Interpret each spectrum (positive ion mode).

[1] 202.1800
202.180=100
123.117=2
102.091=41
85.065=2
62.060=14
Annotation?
Level 2: 4-Hydroxy-1-(2-hydroxyethyl)-2,2,6,6-tetramethylpiperidine | C11H23NO2 | [M+H]+ | CC1(C)CC(O)CC(C)(C)N1CCO. Retention time: 16 s.
Peak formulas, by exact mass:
62.060 C2H8NO+
85.065 C5H9O+
102.091 C5H12NO+
123.117 C9H15+ loss of C2H9NO2
202.180 precursor

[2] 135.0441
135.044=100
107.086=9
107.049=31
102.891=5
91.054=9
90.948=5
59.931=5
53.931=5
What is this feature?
Ion formula C8H7O2+; adduct and structure open. Confidence 1.00. Retention time: 142 s.
Structure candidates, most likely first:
0.15 Phthalide, O=C1OCc2ccccc21 as [M+H]+
0.04 4-(Hydroxymethyl)benzoic acid, O=C(O)c1ccc(CO)cc1 as [M+H-H2O]+
0.04 Phthalaldehyde, O=Cc1ccccc1C=O as [M+H]+
0.03 2-Coumaranone, O=C1Cc2ccccc2O1 as [M+H]+
0.74 none of these
Peak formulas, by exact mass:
91.054 C7H7+ loss of CO2
107.049 C7H7O+ loss of CO
135.044 precursor

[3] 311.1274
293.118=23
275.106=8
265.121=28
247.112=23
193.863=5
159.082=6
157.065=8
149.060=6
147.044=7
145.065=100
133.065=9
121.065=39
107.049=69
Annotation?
Ion formula C19H19O4+; adduct and structure open. Confidence 0.99. Retention time: 174 s.
Peak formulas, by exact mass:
107.049 C7H7O+
121.065 C8H9O+
133.065 C9H9O+
145.065 C10H9O+
147.044 C9H7O2+
149.060 C9H9O2+
157.065 C11H9O+
247.112 C18H15O+ loss of CH2O2 + H2O
265.121 C18H17O2+ loss of CH2O2
275.106 C19H15O2+ loss of 2 H2O
293.118 C19H17O3+ loss of H2O

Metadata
Instrument: Q Exactive
Method: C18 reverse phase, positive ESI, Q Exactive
Run type: standard
Study: ONR Primary Bile acids
